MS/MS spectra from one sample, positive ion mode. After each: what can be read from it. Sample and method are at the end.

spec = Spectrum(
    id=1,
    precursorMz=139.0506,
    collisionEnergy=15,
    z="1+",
    msms=[(108.0456, 111), (110.0642, 198), (111.0348, 135), (112.0239, 206), (113.0463, 183), (121.0395, 841, "C6H5N2O+ (H2O lost)"), (122.0225, 1000, "C6H4NO2+ (NH3 lost)"), (125.0451, 151), (127.0242, 119), (128.0138, 221), (136.0381, 230), (139.0488, 119, "C6H7N2O2+ precursor")]
)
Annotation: C6H7N2O2+; most likely C6H6N2O2 as [M+H]+. No structure assigned. Eluted at 0.8 min.
Chance of each structure for C6H6N2O2 [M+H]+: 6-aminonicotinic acid, Nc1ccc(C(=O)O)cn1 (39%); 7,7a-dihydro-1H-2,1,3-benzoxadiazol-4-one, O=C1C=CCC2NON=C12 (9%); 2-aminonicotinic acid, Nc1ncccc1C(=O)O (6%); none of these (46%)

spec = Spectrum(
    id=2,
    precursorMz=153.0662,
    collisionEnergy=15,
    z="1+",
    msms=[(108.0451, 803, "C6H6NO+ (CH3NO lost)"), (109.0485, 219), (110.0602, 258, "C6H8NO+ (HNCO lost)"), (115.9658, 376), (126.0554, 169, "C6H8NO2+ (HCN lost)"), (126.0742, 236), (135.0560, 177, "C7H7N2O+ (H2O lost)"), (136.0438, 103), (137.0411, 133), (138.8559, 118), (139.0052, 169), (153.0653, 1000, "C7H9N2O2+ precursor")]
)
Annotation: C7H9N2O2+; most likely C7H8N2O2 as [M+H]+. No structure assigned. Eluted at 1.5 min.
Chance of each structure for C7H8N2O2 [M+H]+: N1-Methyl-2-pyridone-5-carboxamide, Cn1cc(C(N)=O)ccc1=O (15%); none of these (85%)

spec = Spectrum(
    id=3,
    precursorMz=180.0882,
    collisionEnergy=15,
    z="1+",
    msms=[(106.0748, 68), (109.0771, 77, "C6H9N2+ (CHN3O lost)"), (110.0351, 276, "C4H4N3O+ (C3H6N2 lost)"), (110.0707, 136, "C5H8N3+ (C2H2N2O lost)"), (119.0353, 69, "C5H3N4+ (C2H7NO lost)"), (122.0584, 127), (124.0766, 70), (125.0717, 172, "C6H9N2O+ (CHN3 lost)"), (135.0306, 475, "C5H3N4O+ (C2H7N lost)"), (137.0839, 136), (137.9041, 54), (138.0673, 128, "C6H8N3O+ (CH2N2 lost)"), (148.0375, 105), (148.0745, 61), (162.0807, 92), (163.0613, 157, "C7H7N4O+ (NH3 lost)"), (163.0863, 65), (180.0884, 1000, "C7H10N5O+ precursor")]
)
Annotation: C7H10N5O+; most likely C7H9N5O as [M+H]+. No structure assigned. Eluted at 1.8 min.
Chance of each structure for C7H9N5O [M+H]+: CN(C)c1nc2nc[nH]c2c(=O)[nH]1 (32%); 4-(dimethylamino)-1,7-dihydropyrazolo[5,4-d]pyrimidin-6-one, CN(C)c1nc(=O)[nH]c2[nH]ncc12 (7%); 1,3-Dimethylisoguanine, Cn1c2ncnc-2c(N)n(C)c1=O (3%); none of these (58%)

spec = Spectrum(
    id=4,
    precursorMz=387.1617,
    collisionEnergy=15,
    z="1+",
    msms=[(107.0857, 56, "C8H11+"), (149.0225, 36), (191.0020, 47), (199.0247, 34), (211.1303, 1000, "C10H20NaO3+"), (212.1306, 47), (217.0339, 52), (316.9686, 35), (387.1603, 294, "C16H28NaO9+ precursor")]
)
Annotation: C16H28NaO9+; most likely C16H28O9 as [M+Na]+. No structure assigned. Eluted at 3.2 min.

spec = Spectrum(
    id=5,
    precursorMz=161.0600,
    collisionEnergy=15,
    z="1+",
    msms=[(103.0551, 313, "C8H7+ (C2H2O2 lost)"), (115.0561, 494), (117.0720, 446), (118.0407, 239), (129.0654, 374), (133.0643, 1000, "C9H9O+ (CO lost)"), (161.0579, 253)]
)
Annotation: Ion formula C10H9O2+; adduct and structure open. Eluted at 4.1 min.

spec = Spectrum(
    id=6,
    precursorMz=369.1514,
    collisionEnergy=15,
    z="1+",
    msms=[(163.0017, 17), (193.1200, 520, "C10H18NaO2+"), (194.1227, 51), (199.0216, 70, "C6H8NaO6+"), (217.0305, 26, "C6H10NaO7+"), (369.1511, 1000, "C16H26NaO8+ precursor")]
)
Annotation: C16H26NaO8+; most likely C16H26O8 as [M+Na]+. No structure assigned. Eluted at 4.2 min.

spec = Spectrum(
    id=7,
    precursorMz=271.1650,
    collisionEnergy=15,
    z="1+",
    msms=[(125.0967, 151, "C8H13O+"), (129.0664, 110, "C5H9N2O2+"), (130.0502, 1000, "C5H8NO3+"), (131.0523, 55), (142.1230, 55, "C8H16NO+"), (147.0776, 86, "C5H11N2O3+"), (271.1647, 31, "C13H23N2O4+ precursor")]
)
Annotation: C13H23N2O4+; most likely C13H22N2O4 as [M+H]+. No structure assigned. Likely class: Carboxylic acids and derivatives. Eluted at 4.2 min.

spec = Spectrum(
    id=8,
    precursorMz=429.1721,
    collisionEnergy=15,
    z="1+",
    msms=[(253.1409, 1000, "C12H22NaO4+"), (254.1449, 147), (429.1730, 125, "C18H30NaO10+ precursor")]
)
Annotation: Ion formula C18H30NaO10+; adduct and structure open. Eluted at 4.3 min.

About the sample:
MS platform: Waters SYNAPT G2-S
